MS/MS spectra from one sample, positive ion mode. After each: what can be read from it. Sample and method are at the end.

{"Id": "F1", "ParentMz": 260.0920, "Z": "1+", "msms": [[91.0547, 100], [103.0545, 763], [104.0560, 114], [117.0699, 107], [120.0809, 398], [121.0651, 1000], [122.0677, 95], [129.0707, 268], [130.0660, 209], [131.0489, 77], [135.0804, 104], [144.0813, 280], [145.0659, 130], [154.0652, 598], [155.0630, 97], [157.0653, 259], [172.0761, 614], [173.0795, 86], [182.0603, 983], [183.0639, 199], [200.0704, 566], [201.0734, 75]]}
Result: Ion C14H14NO4+, likely [M+H]+ of C14H13NO4; structure open. Likely class: Carboxylic acids and derivatives. (p = 0.99). Observed at 174 s.
Structure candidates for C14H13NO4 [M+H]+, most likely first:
0.39 methyl 2-(2,5-dioxopyrrol-1-yl)-3-phenylpropanoate, COC(=O)C(Cc1ccccc1)N1C(=O)C=CC1=O
0.61 something else
Fragment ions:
200.0704 C12H10NO2+
182.0603 C12H8NO+
172.0761 C11H10NO+
157.0653 C11H9O+
154.0652 C11H8N+
145.0659 C10H9O+
144.0813 C10H10N+
135.0804 C9H11O+
131.0489 C9H7O+
130.0660 C9H8N+
129.0707 C10H9+
121.0651 C8H9O+
120.0809 C8H10N+
117.0699 C9H9+
103.0545 C8H7+
91.0547 C7H7+

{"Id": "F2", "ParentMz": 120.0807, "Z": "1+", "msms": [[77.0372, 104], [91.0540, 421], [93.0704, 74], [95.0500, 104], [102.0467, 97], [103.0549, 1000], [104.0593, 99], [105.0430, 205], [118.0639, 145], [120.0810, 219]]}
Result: Ion formula C8H10N+; adduct and structure open. (p = 1.00). Observed at 176 s.
Fragment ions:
120.0810 precursor
103.0549 C8H7+
93.0704 C7H9+
91.0540 C7H7+

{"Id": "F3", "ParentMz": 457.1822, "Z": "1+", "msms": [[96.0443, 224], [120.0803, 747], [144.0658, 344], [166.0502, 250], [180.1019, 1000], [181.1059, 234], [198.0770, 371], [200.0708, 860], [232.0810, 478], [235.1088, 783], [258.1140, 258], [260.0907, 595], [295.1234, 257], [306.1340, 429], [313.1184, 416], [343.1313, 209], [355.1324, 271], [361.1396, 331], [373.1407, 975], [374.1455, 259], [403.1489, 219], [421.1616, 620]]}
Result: Ion C20H29N2O10+, likely [M+H]+ of C20H28N2O10; structure open. Likely class: Carboxylic acids and derivatives. (p = 0.97). Observed at 178 s.
Structure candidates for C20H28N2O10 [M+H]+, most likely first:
0.17 COC(=O)C(Cc1ccccc1)NC(=O)C(CC(=O)O)NCC(=O)C(O)C(O)C(O)CO (in silico)
0.05 COC(=O)C(Cc1ccccc1)NC(=O)C(N)CC(=O)OC(C=O)C(O)C(O)C(O)CO
0.03 COC(=O)C(Cc1ccccc1)NC(=O)C(N)CC(=O)OCC(=O)C(O)C(O)C(O)CO
0.75 something else
Fragment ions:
421.1616 C20H25N2O8+
403.1489 C20H23N2O7+
373.1407 C19H21N2O6+
361.1396 C18H21N2O6+
343.1313 C18H19N2O5+
313.1184 C17H17N2O4+
306.1340 C16H20NO5+
260.0907 C14H14NO4+
258.1140 C15H16NO3+
235.1088 C12H15N2O3+
232.0810 C9H14NO6+
200.0708 C12H10NO2+
198.0770 C9H12NO4+
180.1019 C10H14NO2+
166.0502 C8H8NO3+
144.0658 C6H10NO3+
120.0803 C8H10N+
96.0443 C5H6NO+

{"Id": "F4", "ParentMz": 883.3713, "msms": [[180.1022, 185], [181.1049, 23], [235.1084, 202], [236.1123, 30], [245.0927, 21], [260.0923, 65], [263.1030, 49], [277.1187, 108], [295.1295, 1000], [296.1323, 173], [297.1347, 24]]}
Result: Unknown. Observed at 180 s.

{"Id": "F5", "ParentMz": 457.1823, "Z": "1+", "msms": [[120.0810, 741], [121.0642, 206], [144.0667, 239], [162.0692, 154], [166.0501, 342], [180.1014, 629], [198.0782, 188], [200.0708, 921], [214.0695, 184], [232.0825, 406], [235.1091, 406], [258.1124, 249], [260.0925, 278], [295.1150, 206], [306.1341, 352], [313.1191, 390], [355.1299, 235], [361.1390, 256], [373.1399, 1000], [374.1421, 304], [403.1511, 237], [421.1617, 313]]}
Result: Ion C20H29N2O10+, likely [M+H]+ of C20H28N2O10; structure open. (p = 0.97). Observed at 185 s.
Structure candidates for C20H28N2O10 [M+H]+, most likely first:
0.17 COC(=O)C(Cc1ccccc1)NC(=O)C(CC(=O)O)NCC(=O)C(O)C(O)C(O)CO (in silico)
0.05 COC(=O)C(Cc1ccccc1)NC(=O)C(N)CC(=O)OC(C=O)C(O)C(O)C(O)CO
0.03 COC(=O)C(Cc1ccccc1)NC(=O)C(N)CC(=O)OCC(=O)C(O)C(O)C(O)CO
0.75 something else
Fragment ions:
421.1617 C20H25N2O8+
403.1511 C20H23N2O7+
373.1399 C19H21N2O6+
361.1390 C18H21N2O6+
355.1299 C19H19N2O5+
313.1191 C17H17N2O4+
306.1341 C16H20NO5+
295.1150 C10H19N2O8+
260.0925 C14H14NO4+
258.1124 C15H16NO3+
235.1091 C12H15N2O3+
232.0825 C9H14NO6+
200.0708 C12H10NO2+
198.0782 C12H10N2O+•
180.1014 C10H14NO2+
166.0501 C8H8NO3+
144.0667 C6H10NO3+
121.0642 C8H9O+
120.0810 C8H10N+

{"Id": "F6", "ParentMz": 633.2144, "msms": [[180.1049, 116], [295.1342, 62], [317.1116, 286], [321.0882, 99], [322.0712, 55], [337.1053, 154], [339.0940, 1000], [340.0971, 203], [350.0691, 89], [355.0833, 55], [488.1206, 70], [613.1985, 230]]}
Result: Unknown. Observed at 186 s.

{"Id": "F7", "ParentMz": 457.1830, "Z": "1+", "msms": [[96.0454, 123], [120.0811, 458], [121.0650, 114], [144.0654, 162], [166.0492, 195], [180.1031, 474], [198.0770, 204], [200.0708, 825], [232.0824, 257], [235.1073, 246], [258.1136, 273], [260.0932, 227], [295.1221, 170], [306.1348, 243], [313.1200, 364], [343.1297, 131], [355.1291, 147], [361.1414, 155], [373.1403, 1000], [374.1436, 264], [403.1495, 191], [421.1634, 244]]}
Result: Ion C20H29N2O10+, likely [M+H]+ of C20H28N2O10; structure open. (p = 0.97). Observed at 187 s.
Structure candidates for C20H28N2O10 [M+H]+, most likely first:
0.17 COC(=O)C(Cc1ccccc1)NC(=O)C(CC(=O)O)NCC(=O)C(O)C(O)C(O)CO (in silico)
0.05 COC(=O)C(Cc1ccccc1)NC(=O)C(N)CC(=O)OC(C=O)C(O)C(O)C(O)CO
0.03 COC(=O)C(Cc1ccccc1)NC(=O)C(N)CC(=O)OCC(=O)C(O)C(O)C(O)CO
0.75 something else
Fragment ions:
421.1634 C20H25N2O8+
403.1495 C20H23N2O7+
373.1403 C19H21N2O6+
361.1414 C18H21N2O6+
355.1291 C19H19N2O5+
343.1297 C18H19N2O5+
313.1200 C17H17N2O4+
306.1348 C16H20NO5+
295.1221 C18H17NO3+•
260.0932 C14H14NO4+
258.1136 C15H16NO3+
235.1073 C12H15N2O3+
232.0824 C9H14NO6+
200.0708 C12H10NO2+
198.0770 C9H12NO4+
180.1031 C10H14NO2+
166.0492 C8H8NO3+
144.0654 C6H10NO3+
121.0650 C8H9O+
120.0811 C8H10N+
96.0454 C5H6NO+

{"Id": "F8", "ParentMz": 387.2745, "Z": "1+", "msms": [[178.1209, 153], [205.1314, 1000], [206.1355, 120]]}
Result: Ion formula C20H36N4NaO2+; adduct and structure open. (p = 0.98). Observed at 245 s.
Fragment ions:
205.1314 C10H18N2NaO+
178.1209 C9H17NNaO+

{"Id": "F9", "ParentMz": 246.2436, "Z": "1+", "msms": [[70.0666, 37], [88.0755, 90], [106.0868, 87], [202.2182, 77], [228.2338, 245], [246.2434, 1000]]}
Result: Ion formula C14H32NO2+; adduct and structure open. (p = 1.00). Observed at 303 s.
Fragment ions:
246.2434 precursor
228.2338 C14H30NO+
202.2182 C12H28NO+

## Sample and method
Source given for the study: food metagenome
Acquired on: maXis
Sample: method: C18 reverse phase UHPLC, ESI positive, Bruker maXis impact HD; extract: ethanol-water (9:1); material: beverage; food category: beverage_nonalcoholic; setting: liquid
Project: GFOP - Food - Beverage - Data set 1
Tags: GFOP, Food, Beverage, FoodOmics, untargeted metabolomics
Accession: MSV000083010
